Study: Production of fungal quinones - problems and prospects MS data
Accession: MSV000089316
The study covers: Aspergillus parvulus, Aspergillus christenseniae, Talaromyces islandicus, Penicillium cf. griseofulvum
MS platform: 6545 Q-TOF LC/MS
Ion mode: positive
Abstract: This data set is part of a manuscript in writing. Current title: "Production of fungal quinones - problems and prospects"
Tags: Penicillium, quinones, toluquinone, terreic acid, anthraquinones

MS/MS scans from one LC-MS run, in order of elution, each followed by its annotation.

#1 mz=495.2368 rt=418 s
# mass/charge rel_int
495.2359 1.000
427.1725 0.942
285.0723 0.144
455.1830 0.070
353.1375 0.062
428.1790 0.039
C27H36NaO7+; most likely C27H36O7 as [M+Na]+. No structure assigned.
Candidates for C27H36O7 [M+Na]+, with the chance of each: Avertoxin A, CCC1OC2OC(C=CC=CC=Cc3oc(=O)cc(OCC=C(C)C)c3C)C(O)C2(C)C1(C)O: 39% | C=CC(C)(C)Oc1ccc(C=CC(OC)=C(C)C(=COC)C(=O)OC)cc1OCC1OC1(C)C: 9% | 9-Methoxystrobilurin K, C=CC(C)(C)OC1COc2ccc(C=CC(OC)=C(C)C(=COC)C(=O)OC)cc2OC1(C)C: 5% | 9-methoxystrobilurin G, COC=C(C(=O)OC)C(C)=C(C=Cc1ccc2c(c1)OC(C)(C)C(OCC=C(C)C)CO2)OC: 5% | 9-methoxystrobilurin L, C=CC(C)(C)OC(C)(C)C1COc2ccc(C=CC(OC)=C(C)C(=COC)C(=O)OC)cc2O1: 4% | not listed: 38%

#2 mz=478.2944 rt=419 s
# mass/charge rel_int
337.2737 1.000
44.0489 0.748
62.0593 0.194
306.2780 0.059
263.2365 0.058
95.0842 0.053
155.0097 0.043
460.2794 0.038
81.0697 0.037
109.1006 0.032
LPE 18:2, C23H44NO7P, [M+H]+; lysophosphatidylethanolamine by its class-specific fragments. The chain is known only by its carbons and double bonds.

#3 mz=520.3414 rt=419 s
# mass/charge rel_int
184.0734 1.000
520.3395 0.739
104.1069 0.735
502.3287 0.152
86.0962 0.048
Lipid: LPC 18:2 (C26H50NO7P, [M+H]+).

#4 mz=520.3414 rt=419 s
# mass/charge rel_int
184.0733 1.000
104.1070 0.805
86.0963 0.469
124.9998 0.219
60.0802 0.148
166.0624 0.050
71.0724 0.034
Fragments are those of a lysophosphatidylcholine. Mass fits LPC 18:2, C26H50NO7P, as [M+H]+.

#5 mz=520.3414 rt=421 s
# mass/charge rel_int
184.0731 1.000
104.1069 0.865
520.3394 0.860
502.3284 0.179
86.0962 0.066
Lipid: LPC 18:2 (C26H50NO7P, [M+H]+).

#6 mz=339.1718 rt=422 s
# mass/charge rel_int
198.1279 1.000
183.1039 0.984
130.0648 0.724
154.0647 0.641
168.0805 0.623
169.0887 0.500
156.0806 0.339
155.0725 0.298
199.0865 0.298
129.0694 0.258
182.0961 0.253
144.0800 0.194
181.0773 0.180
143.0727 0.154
C20H23N2O3+; most likely C20H22N2O3 as [M+H]+. No structure assigned.
Candidates for C20H22N2O3 [M+H]+, with the chance of each: CC(=O)C1=C(O)C(Cc2c[nH]c3cccc(CC=C(C)C)c23)N=C1O: 30% | CC(O)=C1C(=O)C2C3C4CNc5cccc(c54)CC3C(C)(C)N2C1=O: 15% | CC(=O)C1=C(O)C2c3c[nH]c4cccc(c34)CC2C(C)(C)N(C)C1=O: 6% | not listed: 49%

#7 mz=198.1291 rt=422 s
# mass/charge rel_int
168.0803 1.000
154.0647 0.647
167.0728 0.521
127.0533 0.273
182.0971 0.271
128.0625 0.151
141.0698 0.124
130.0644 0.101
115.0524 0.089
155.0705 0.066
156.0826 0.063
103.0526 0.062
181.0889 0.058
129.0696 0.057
Ion formula C14H16N+; adduct and structure open.

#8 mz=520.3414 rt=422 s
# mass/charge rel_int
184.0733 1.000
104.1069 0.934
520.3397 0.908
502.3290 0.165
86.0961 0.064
[M+H]+ of LPC 18:2, C26H50NO7P (rule-based lipid annotation). Double-bond position and branching are not determined.

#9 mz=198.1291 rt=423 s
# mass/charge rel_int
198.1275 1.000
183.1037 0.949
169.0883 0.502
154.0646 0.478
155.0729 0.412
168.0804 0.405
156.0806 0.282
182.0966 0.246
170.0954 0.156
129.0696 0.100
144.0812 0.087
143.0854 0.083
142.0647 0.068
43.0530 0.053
Ion formula C14H16N+; adduct and structure open.

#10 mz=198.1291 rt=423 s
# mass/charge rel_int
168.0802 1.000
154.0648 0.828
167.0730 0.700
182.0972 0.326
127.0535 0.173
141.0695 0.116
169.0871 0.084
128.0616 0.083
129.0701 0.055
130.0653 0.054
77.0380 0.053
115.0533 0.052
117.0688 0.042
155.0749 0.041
Ion formula C14H16N+; adduct and structure open.

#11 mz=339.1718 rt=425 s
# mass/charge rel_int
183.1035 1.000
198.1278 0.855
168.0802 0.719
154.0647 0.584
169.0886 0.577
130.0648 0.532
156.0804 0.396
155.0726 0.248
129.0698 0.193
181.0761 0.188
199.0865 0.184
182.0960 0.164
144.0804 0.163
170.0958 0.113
C20H23N2O3+; most likely C20H22N2O3 as [M+H]+. No structure assigned.
Candidates for C20H22N2O3 [M+H]+, with the chance of each: CC(=O)C1=C(O)C(Cc2c[nH]c3cccc(CC=C(C)C)c23)N=C1O: 30% | CC(O)=C1C(=O)C2C3C4CNc5cccc(c54)CC3C(C)(C)N2C1=O: 15% | CC(=O)C1=C(O)C2c3c[nH]c4cccc(c34)CC2C(C)(C)N(C)C1=O: 6% | not listed: 49%

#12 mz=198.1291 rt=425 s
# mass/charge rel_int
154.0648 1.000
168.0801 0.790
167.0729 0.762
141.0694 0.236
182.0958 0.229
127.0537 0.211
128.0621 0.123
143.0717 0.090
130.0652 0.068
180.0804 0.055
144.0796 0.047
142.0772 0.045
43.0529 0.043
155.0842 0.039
Ion formula C14H16N+; adduct and structure open.

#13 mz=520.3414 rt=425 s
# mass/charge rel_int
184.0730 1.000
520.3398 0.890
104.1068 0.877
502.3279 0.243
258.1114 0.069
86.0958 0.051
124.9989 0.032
[M+H]+ of LPC 18:2, C26H50NO7P (rule-based lipid annotation).

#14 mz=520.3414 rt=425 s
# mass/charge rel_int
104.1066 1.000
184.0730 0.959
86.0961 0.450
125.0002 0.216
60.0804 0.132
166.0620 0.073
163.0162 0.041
lysophosphatidylcholine; LPC 18:2; C26H50NO7P; [M+H]+. Double-bond position and branching are not determined.

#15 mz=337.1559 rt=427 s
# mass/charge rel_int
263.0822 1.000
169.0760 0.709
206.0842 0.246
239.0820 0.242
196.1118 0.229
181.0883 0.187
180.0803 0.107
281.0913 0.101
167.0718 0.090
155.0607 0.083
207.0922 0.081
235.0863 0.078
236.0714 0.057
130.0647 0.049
C20H21N2O3+; most likely C20H20N2O3 as [M+H]+. No structure assigned.

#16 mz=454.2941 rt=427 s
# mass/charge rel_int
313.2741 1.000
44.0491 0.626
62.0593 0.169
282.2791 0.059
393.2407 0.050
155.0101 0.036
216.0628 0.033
[M+H]+ of LPE 16:0, C21H44NO7P (rule-based lipid annotation).

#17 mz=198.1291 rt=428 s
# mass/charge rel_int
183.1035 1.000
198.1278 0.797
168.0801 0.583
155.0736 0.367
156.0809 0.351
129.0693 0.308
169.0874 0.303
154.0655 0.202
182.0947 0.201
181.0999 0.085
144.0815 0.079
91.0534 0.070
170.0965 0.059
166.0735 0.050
Ion formula C14H16N+; adduct and structure open.

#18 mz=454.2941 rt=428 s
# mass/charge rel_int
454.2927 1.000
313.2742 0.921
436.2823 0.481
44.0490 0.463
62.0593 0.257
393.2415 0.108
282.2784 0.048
Fragments are those of a lysophosphatidylethanolamine. Mass fits LPE 16:0, C21H44NO7P, as [M+H]+.

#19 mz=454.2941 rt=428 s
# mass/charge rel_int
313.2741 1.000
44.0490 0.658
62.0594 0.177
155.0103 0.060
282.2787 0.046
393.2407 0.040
Lipid: LPE 16:0 (C21H44NO7P, [M+H]+).

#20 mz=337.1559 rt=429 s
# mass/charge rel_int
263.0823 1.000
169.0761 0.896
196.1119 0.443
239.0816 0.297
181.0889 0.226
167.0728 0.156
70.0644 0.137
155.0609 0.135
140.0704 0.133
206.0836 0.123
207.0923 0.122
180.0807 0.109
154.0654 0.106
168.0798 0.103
C20H21N2O3+; most likely C20H20N2O3 as [M+H]+. No structure assigned.

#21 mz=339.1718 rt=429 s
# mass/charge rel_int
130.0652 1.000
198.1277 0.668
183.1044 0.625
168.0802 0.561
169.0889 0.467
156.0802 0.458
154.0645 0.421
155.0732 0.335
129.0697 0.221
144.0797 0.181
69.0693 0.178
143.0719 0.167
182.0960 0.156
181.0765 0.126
C20H23N2O3+; most likely C20H22N2O3 as [M+H]+. No structure assigned.
Candidates for C20H22N2O3 [M+H]+, with the chance of each: CC(=O)C1=C(O)C(Cc2c[nH]c3cccc(CC=C(C)C)c23)N=C1O: 30% | CC(O)=C1C(=O)C2C3C4CNc5cccc(c54)CC3C(C)(C)N2C1=O: 15% | CC(=O)C1=C(O)C2c3c[nH]c4cccc(c34)CC2C(C)(C)N(C)C1=O: 6% | not listed: 49%

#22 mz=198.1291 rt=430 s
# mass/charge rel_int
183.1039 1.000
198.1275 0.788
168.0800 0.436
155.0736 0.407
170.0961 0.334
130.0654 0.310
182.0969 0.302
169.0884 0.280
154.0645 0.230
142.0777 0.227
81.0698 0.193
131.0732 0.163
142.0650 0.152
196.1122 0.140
Ion formula C14H16N+; adduct and structure open.

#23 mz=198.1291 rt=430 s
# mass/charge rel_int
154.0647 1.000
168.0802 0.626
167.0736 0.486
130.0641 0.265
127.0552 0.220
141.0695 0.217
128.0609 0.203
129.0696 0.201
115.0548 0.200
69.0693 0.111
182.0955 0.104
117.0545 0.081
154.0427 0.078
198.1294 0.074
Ion formula C14H16N+; adduct and structure open.

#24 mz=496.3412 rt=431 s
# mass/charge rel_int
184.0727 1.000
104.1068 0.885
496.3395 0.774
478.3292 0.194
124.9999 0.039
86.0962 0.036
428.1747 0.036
Lipid: LPC 16:0 (C24H50NO7P, [M+H]+).

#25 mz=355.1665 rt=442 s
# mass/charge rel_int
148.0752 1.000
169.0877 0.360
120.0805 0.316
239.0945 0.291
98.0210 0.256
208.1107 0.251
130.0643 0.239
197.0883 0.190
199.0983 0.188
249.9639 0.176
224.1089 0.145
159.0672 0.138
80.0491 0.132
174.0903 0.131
C20H23N2O4+; most likely C20H22N2O4 as [M+H]+. No structure assigned.
Candidates for C20H22N2O4 [M+H]+, with the chance of each: Asperorydine H, CNc1cccc2c1C(=O)C1C3C(O)=C(C(C)=O)C(=O)N3C(C)(C)C1C2: 45% | CC(=O)C1=COCC2(O)C3CC4(C(=O)N(C)c5ccccc54)C(CC12)N3: 4% | not listed: 51%

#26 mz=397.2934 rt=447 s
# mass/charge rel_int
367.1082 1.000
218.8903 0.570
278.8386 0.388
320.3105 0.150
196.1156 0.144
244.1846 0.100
Unknown.

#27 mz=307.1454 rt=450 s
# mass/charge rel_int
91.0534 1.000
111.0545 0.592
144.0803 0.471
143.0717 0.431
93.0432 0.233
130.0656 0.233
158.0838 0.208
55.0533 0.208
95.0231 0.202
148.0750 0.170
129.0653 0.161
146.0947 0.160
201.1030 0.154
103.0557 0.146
C19H19N2O2+; most likely C19H18N2O2 as [M+H]+. No structure assigned.
Candidates for C19H18N2O2 [M+H]+, with the chance of each: COc1nc(Cc2ccccc2)c(=O)[nH]c1Cc1ccccc1: 36% | Cn1c(Cc2ccccc2)c(O)nc(Cc2ccccc2)c1=O (in silico): 4% | not listed: 60%

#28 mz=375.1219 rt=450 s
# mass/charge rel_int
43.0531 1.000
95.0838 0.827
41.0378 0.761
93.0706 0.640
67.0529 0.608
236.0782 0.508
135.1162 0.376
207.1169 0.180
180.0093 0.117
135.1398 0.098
C21H20NaO5+; most likely C21H20O5 as [M+Na]+. No structure assigned. This ion alone may not settle the call.

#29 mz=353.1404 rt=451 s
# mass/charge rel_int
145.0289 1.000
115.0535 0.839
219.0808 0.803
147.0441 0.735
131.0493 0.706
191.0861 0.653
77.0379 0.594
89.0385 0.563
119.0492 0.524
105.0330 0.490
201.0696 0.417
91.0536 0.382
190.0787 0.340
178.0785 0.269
C21H21O5+; most likely C21H20O5 as [M+H]+. No structure assigned.

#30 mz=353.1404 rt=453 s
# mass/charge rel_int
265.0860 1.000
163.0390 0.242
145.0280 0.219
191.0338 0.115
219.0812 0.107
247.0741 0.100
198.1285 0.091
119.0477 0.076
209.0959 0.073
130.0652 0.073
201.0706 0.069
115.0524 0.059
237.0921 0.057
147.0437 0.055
C21H21O5+; most likely C21H20O5 as [M+H]+. No structure assigned.
Candidates for C21H20O5 [M+H]+, with the chance of each: Flavipesin A, CCCOC(=O)C1(Cc2ccccc2)OC(=O)C(O)=C1c1ccccc1: 11% | CC(C)OC(=O)C(Cc1ccccc1)c1c(O)c2ccccc2oc1=O: 7% | CC(C)OC(=O)C1(Cc2ccccc2)OC(=O)C(O)=C1c1ccccc1 (in silico): 4% | CC(C)OC(=O)C1(Cc2ccccc2)OC(=O)C(=Cc2ccccc2)O1 (in silico): 4% | not listed: 74%

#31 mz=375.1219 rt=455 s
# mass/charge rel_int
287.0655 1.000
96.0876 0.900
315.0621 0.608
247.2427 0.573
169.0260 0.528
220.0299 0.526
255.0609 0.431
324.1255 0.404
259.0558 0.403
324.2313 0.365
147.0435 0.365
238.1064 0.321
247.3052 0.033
Not annotated.

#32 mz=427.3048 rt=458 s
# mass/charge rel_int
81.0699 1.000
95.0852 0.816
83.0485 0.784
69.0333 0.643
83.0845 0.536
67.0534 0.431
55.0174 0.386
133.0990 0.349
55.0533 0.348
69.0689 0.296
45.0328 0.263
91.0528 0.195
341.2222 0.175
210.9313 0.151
Ion formula C24H43O6+; adduct and structure open.
Candidates for C24H42O6 [M+H]+, with the chance of each: CCCCCC=CCC=CCCCCCCCC(=O)OCC(O)C1OCC(O)C1O: 12% | CCCCCC=CCC=CCCCCCCCC(=O)OC(CO)C1OCC(O)C1O: 4% | not listed: 84%

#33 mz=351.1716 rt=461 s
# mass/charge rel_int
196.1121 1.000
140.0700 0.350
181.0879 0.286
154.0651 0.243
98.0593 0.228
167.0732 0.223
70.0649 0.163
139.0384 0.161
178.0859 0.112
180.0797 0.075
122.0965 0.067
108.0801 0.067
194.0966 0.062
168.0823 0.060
C21H23N2O3+; most likely C21H22N2O3 as [M+H]+. No structure assigned.
